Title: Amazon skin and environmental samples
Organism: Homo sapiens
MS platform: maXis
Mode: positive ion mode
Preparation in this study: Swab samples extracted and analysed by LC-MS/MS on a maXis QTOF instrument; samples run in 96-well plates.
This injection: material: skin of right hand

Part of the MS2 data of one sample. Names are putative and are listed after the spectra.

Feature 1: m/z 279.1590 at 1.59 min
high (> 50 %): 149.0223 [C8H5O3+]
low (≤ 15 %): 99.0428, 99.0804 [C6H11O+], 109.0305, 109.1011 [C8H13+], 111.0805 [C7H11O+], 112.0801, 121.0261, 127.0770, 137.0589 [C8H9O2+], 139.0537 [C11H7+], 156.0668, 157.1590, 168.0710, 181.9088, 185.0784, 198.0443, 205.0836, 219.0525, 236.8937, 239.0343, 241.9414, 243.0218, 254.9474, 262.0558, 263.2318, 272.9312, 274.9218
Feature 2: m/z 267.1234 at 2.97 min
high (> 50 %): 249.1135 [C14H17O4+ loss of H2O]
mid (15–50 %): 250.1165
low (≤ 15 %): 157.0645, 159.0796 [C11H11O+], 161.0954, 170.0713, 187.0747 [C12H11O2+ loss of C2H8O3], 189.0898, 199.0763, 203.0708, 204.0788, 216.0777, 217.0822, 219.0996, 231.1002 [C14H15O3+ loss of 2 H2O]
Feature 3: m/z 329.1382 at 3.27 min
high (> 50 %): 237.0909 [C16H13O2+ loss of C3H8O3], 311.1296 [C19H19O4+ loss of H2O]
mid (15–50 %): 199.0773, 211.0747 [C14H11O2+], 225.0921 [C15H13O2+], 238.0939, 241.0867 [C15H13O3+ loss of C4H8O2], 275.1082 [C19H15O2+ loss of 3 H2O], 312.1288
low (≤ 15 %): 163.0764 [C10H11O2+], 165.0712, 167.0854 [C13H11+], 183.0782, 192.0881, 194.0708, 211.1400, 213.0817, 215.0898, 219.0798 [C16H11O+], 243.0777, 248.0772, 249.0919 [C17H13O2+ loss of C2H8O3], 251.1060 [C17H15O2+ loss of C2H6O3], 259.1177, 265.1238 [C18H17O2+ loss of CH2O2 + H2O], 276.1074, 293.1153 [C19H17O3+ loss of 2 H2O], 309.1131
Feature 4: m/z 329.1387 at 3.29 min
high (> 50 %): 311.1283 [C19H19O4+ loss of H2O]
mid (15–50 %): 211.0756 [C14H11O2+], 237.0919 [C16H13O2+ loss of C3H8O3]
low (≤ 15 %): 166.0759, 167.0815, 183.0808 [C13H11O+], 190.0794, 193.0630, 194.0751, 195.0807 [C14H11O+], 202.0794, 209.0987, 219.0809 [C16H11O+], 223.0746, 229.1048, 235.0806, 238.0915, 241.0857 [C15H13O3+ loss of C4H8O2], 249.0920 [C17H13O2+ loss of C2H8O3], 265.1276, 275.1049 [C19H15O2+ loss of 3 H2O], 276.1111, 283.1341, 292.1053, 293.1179 [C19H17O3+ loss of 2 H2O], 294.1241, 312.1324, 313.1378
Feature 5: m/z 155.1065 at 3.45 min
high (> 50 %): 109.1017 [C8H13+ loss of CH2O2], 137.0959 [C9H13O+ loss of H2O], 155.1060 [C9H15O2+ precursor]
mid (15–50 %): 95.0848 [C7H11+ loss of C2H4O2], 107.0798, 110.1085, 113.9675, 119.0853 [C9H11+ loss of 2 H2O], 122.0584, 134.0524
low (≤ 15 %): 79.0171 [C5H3O+ loss of C4H12O]
Feature 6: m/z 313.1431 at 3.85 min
high (> 50 %): 237.0914 [C16H13O2+ loss of C3H8O2], 295.1322 [C19H19O3+ loss of H2O]
mid (15–50 %): 199.0767, 211.0757 [C14H11O2+], 277.1220 [C19H17O2+ loss of 2 H2O], 296.1356
low (≤ 15 %): 107.0488 [C7H7O+], 147.0492, 155.1084, 166.0808, 181.0641 [C13H9O+], 182.0957, 186.0615, 190.0788, 191.0844 [C15H11+], 194.0692, 209.1011, 212.0784, 219.0800 [C16H11O+ loss of C3H10O3], 231.1431, 238.0931, 247.0722, 253.0858 [C16H13O3+ loss of C3H8O], 253.1214 [C17H17O2+ loss of C2H4O2], 259.1095, 278.1243, 295.2318, 297.1484
Feature 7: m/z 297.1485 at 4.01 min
high (> 50 %): 279.1387 [C19H19O2+ loss of H2O], 297.1488 [C19H21O3+ precursor]
mid (15–50 %): 99.0813 [C6H11O+], 237.0932
low (≤ 15 %): 159.0854, 165.0683, 177.0537 [C10H9O3+], 191.0841, 194.0715 [C14H10O+•], 197.0624, 199.0745 [C13H11O2+ loss of C6H10O], 209.0952 [C15H13O+ loss of C4H8O2], 211.0755 [C14H11O2+ loss of C5H10O], 212.0768, 220.0857, 221.0963 [C16H13O+ loss of C3H8O2], 223.0721, 232.0881, 235.0724, 235.1072, 238.0918, 249.0848, 253.1240 [C17H17O2+ loss of C2H4O], 257.2494, 261.1235, 265.1229 [C18H17O2+ loss of CH4O], 280.1457 [C19H20O2+•], 295.1530
Feature 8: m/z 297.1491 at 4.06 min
high (> 50 %): 297.1495 [C19H21O3+ precursor]
mid (15–50 %): 237.0926 [C16H13O2+ loss of C3H8O], 279.1375 [C19H19O2+ loss of H2O]
low (≤ 15 %): 99.0815 [C6H11O+], 159.0794 [C11H11O+], 165.1230, 173.0769, 191.0890, 194.0697, 195.0842, 199.0765 [C13H11O2+ loss of C6H10O], 207.0803 [C15H11O+ loss of C4H10O2], 209.0971 [C15H13O+ loss of C4H8O2], 211.0751 [C14H11O2+ loss of C5H10O], 213.0885, 218.0698, 219.0836, 223.0757 [C15H11O2+ loss of C4H10O], 238.0976, 239.2367, 247.0833, 250.1008, 251.1089, 257.2499, 261.1294, 262.1316, 274.9254, 280.1399
Feature 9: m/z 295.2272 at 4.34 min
high (> 50 %): 277.2166 [C18H29O2+ loss of H2O]
mid (15–50 %): 91.0556, 99.0803 [C6H11O+], 123.1204, 147.1160 [C11H15+], 161.1334 [C12H17+], 171.1020 [C9H15O3+], 173.1331, 179.1426 [C12H19O+], 249.2186, 295.2278 [C18H31O3+ precursor]
low (≤ 15 %): 93.0720, 95.0839, 97.1018 [C7H13+], 125.0972, 127.1174, 135.1187, 137.0988, 140.0862, 151.0416, 151.1116 [C10H15O+], 167.1548, 182.1261, 204.1220, 241.1969, 259.2041 [C18H27O+ loss of 2 H2O], 265.2160 [C17H29O2+ loss of CH2O], 279.2270
Feature 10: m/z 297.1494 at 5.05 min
high (> 50 %): 297.1499
mid (15–50 %): 99.0812 [C6H11O+], 237.0911 [C16H13O2+ loss of C3H8O], 279.1393 [C19H19O2+ loss of H2O]
low (≤ 15 %): 81.0734, 109.1032, 149.0199, 177.1634, 178.1639, 183.0799 [C13H11O+], 194.0724 [C14H10O+•], 195.0800 [C14H11O+], 199.0744 [C13H11O2+ loss of C6H10O], 209.0691, 211.0737, 219.0795 [C16H11O+ loss of C3H10O2], 223.0759 [C15H11O2+ loss of C4H10O], 225.0904 [C15H13O2+ loss of C4H8O], 238.0959, 239.0957, 251.1059 [C17H15O2+ loss of C2H6O], 258.2514, 261.1260 [C19H17O+ loss of 2 H2O], 275.2570, 279.2312, 280.1434, 280.2388, 295.1439
Feature 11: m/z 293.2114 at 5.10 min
high (> 50 %): 275.2001 [C18H27O2+ loss of H2O], 293.2113 [C18H29O3+ precursor]
mid (15–50 %): 276.2020
low (≤ 15 %): 100.0863, 107.0880, 123.1222, 131.0883, 137.1056, 147.1190, 149.0949, 151.1088, 153.1211, 159.1159 [C12H15+], 175.1108 [C12H15O+], 177.1274 [C12H17O+], 177.1729, 179.1152, 189.1124, 191.1066 [C12H15O2+], 193.1899, 211.0650, 219.1822, 245.1309, 252.1431, 254.1326, 257.1882, 263.0998, 279.8288
Feature 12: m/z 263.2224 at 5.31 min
high (> 50 %): 89.0605, 133.0855, 151.0974 [C6H15O4+], 263.2226 [C14H31O4+ precursor]
mid (15–50 %): 113.1350, 114.1396, 152.1024, 157.1576
low (≤ 15 %): 90.0653, 93.0699 [C7H9+], 107.0700 [C4H11O3+], 110.1065, 111.1163 [C8H15+], 116.0548, 119.0854 [C9H11+], 123.1194, 134.0910, 165.0898, 167.1087, 181.1216, 186.0346, 201.1844 [C12H25O2+ loss of C2H6O2], 205.0207, 207.0725, 211.9903, 222.0820, 223.1320, 252.1400
Feature 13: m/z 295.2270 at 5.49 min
high (> 50 %): 277.2172 [C18H29O2+ loss of H2O], 295.2273 [C18H31O3+ precursor]
mid (15–50 %): 93.0698 [C7H9+], 95.0866 [C7H11+], 97.0657 [C6H9O+], 109.1028, 111.0810 [C7H11O+], 125.0961 [C8H13O+], 131.0871, 147.1142, 151.1114 [C10H15O+], 161.1319 [C12H17+], 259.2038, 278.2191, 279.2302
low (≤ 15 %): 97.1022 [C7H13+], 99.0829, 107.0851 [C8H11+], 119.0853 [C9H11+], 121.0650 [C8H9O+], 133.1000, 135.1171 [C10H15+], 137.1311, 163.1111 [C11H15O+], 171.1064, 193.1489, 195.1411, 231.2095 [C17H27+ loss of CH2O2 + H2O]
Feature 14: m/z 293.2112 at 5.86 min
high (> 50 %): 293.2115 [C18H29O3+ precursor]
mid (15–50 %): 151.1125 [C10H15O+]
low (≤ 15 %): 95.0518, 95.0906, 99.0813 [C6H11O+], 115.1142, 121.1025, 127.1141, 137.0989, 147.1167 [C11H15+], 149.0997, 149.1330 [C11H17+], 152.1174, 159.1170 [C12H15+], 160.1236, 161.0946, 161.1365, 162.1019, 163.1115 [C11H15O+], 163.1438, 165.1290, 173.1328 [C13H17+], 177.1254, 178.1373, 220.1779, 275.2000 [C18H27O2+ loss of H2O], 277.1833, 279.2336
Feature 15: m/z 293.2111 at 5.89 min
high (> 50 %): 293.2105 [C18H29O3+ precursor]
mid (15–50 %): 151.1122 [C10H15O+]
low (≤ 15 %): 91.0556, 95.0880, 99.0814 [C6H11O+], 107.0828, 119.0864 [C9H11+], 123.0795 [C8H11O+], 127.0702, 133.1034, 137.0915, 141.0676, 147.0829, 152.1138, 161.0962 [C11H13O+], 163.1159, 175.1121 [C12H15O+], 177.1335, 180.1168, 186.0695, 247.1705 [C16H23O2+ loss of C2H6O], 247.2125, 257.2061, 272.1468, 275.2002 [C18H27O2+ loss of H2O], 277.1797 [C17H25O3+ loss of CH4], 277.2147, 284.7719
Feature 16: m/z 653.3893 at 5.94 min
high (> 50 %): 327.1985 [C18H31O3S+], 345.2087 [C18H33O4S+]
mid (15–50 %): 309.1872 [C18H29O2S+], 328.2014
low (≤ 15 %): 91.0557, 105.0701, 131.1109, 159.0140, 183.0500, 185.0233, 199.0399 [C12H7O3+], 213.0607, 237.0986, 309.2630, 310.1900, 329.2005, 330.1967, 346.2112, 347.2098, 359.2300, 368.2219, 559.2813
Feature 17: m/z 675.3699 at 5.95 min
high (> 50 %): 349.1808
mid (15–50 %): 350.1822, 367.1909
low (≤ 15 %): 121.1004 [C9H13+], 163.0777 [C7H15O2S+], 167.1007, 188.1034, 197.0913, 201.1363, 216.1229, 221.1494, 231.1278, 246.1556, 275.1953, 285.8228, 306.1737, 311.2559 [C17H36NaO3+], 333.1705, 333.2068 [C20H29O4+], 351.1818, 368.1883, 432.0518, 505.8968, 539.2632, 651.2786, 656.4586, 659.3786, 663.8087
Feature 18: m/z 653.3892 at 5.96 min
high (> 50 %): 327.1991 [C18H31O3S+], 345.2095 [C18H33O4S+]
mid (15–50 %): 309.1881 [C18H29O2S+], 328.2015, 346.2124
low (≤ 15 %): 91.0548 [C7H7+], 92.0599, 105.0715, 119.0883, 159.0111, 185.0280, 273.1695, 310.1923, 311.1877, 312.1788, 327.3286, 329.1960, 330.2001, 347.2058, 359.2218, 368.2211, 441.2154, 464.8926, 486.5759, 490.1872, 492.3463, 535.2403, 587.2687
Feature 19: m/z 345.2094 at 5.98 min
high (> 50 %): 327.1986 [C18H31O3S+ loss of H2O], 345.2080 [C18H33O4S+ precursor]
mid (15–50 %): 105.0723 [C5H13S+]
low (≤ 15 %): 91.0548 [C7H7+], 107.0858 [C8H11+], 123.0773, 125.1280, 137.0961 [C9H13O+], 163.0726, 163.1107 [C11H15O+], 171.1206 [C10H19S+], 172.0190, 172.0972, 175.1147 [C9H19OS+], 199.1508 [C12H23S+], 202.1724 [C15H22+•], 206.1348, 206.9834, 207.1465, 232.2171, 261.1393, 269.2161, 280.2575, 292.2680, 300.2887, 309.1865 [C18H29O2S+ loss of 2 H2O], 317.2150 [C17H33O3S+ loss of CO], 328.2054

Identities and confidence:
1 (279.1590): Ion C16H23O4+, likely [M+H]+ of C16H22O4; structure open. Confidence 0.94.
Chance of each structure for C16H22O4 [M+H]+: Dibutyl phthalate, CCCCOC(=O)c1ccccc1C(=O)OCCCC 19% | Diisobutyl phthalate, CC(C)COC(=O)c1ccccc1C(=O)OCC(C)C 4% | Octyl hydrogen phthalate, CCCCCCCCOC(=O)c1ccccc1C(=O)O 3% | something else 74%
2 (267.1234): Composition C14H19O5+; not identified further.
3 (329.1382): Ion C19H21O5+, likely [M+H]+ of C19H20O5; structure open. Confidence 0.91.
4 (329.1387): Ion C19H21O5+, likely [M+H]+ of C19H20O5; structure open. Confidence 0.93.
5 (155.1065): Composition C9H15O2+; not identified further.
6 (313.1431): Ion C19H21O4+, likely [M+H]+ of C19H20O4; structure open. Confidence 0.93.
Chance of each structure for C19H20O4 [M+H]+: O=C1CCc2ccc(O)c(c2)-c2cc(ccc2O)CCC(O)C1 37% | something else 63%
7 (297.1485): Composition C19H21O3+; not identified further. Confidence 0.95.
8 (297.1491): Ion C19H21O3+, likely [M+H]+ of C19H20O3; structure open.
9 (295.2272): Composition C18H31O3+; not identified further. Confidence 1.00.
10 (297.1494): Composition C19H21O3+; not identified further.
11 (293.2114): Composition C18H29O3+; not identified further.
12 (263.2224): Ion C14H31O4+, likely [M+H]+ of C14H30O4; structure open. Confidence 0.95.
Chance of each structure for C14H30O4 [M+H]+: 2-[2-(2-octoxyethoxy)ethoxy]ethanol, CCCCCCCCOCCOCCOCCO 50% | 2-[2-[2-(2-ethylhexoxy)ethoxy]ethoxy]ethanol, CCCCC(CC)COCCOCCOCCO 4% | something else 46%
13 (295.2270): Composition C18H31O3+; not identified further.
14 (293.2112): Composition C18H29O3+; not identified further.
Chance of each structure for C18H28O3 [M+H]+: 12,13(S)-EOTrE, CCC=CCC1OC1=CC=CCCCCCCCC(=O)O 7% | Mueggelone, CCC=CCC1OC1C=CC1CCCCCCCC(=O)O1 7% | something else 86%
15 (293.2111): Composition C18H29O3+; not identified further.
16 (653.3893): Composition C36H61O6S2+; not identified further. Class: Benzene and substituted derivatives.
17 (675.3699): Composition C36H60NaO6S2+; not identified further. This ion alone may not settle the call. Confidence 0.92.
18 (653.3892): Composition C36H61O6S2+; not identified further. Confidence 0.95.
19 (345.2094): Composition C18H33O4S+; not identified further. May be an in-source fragment. Confidence 0.91.
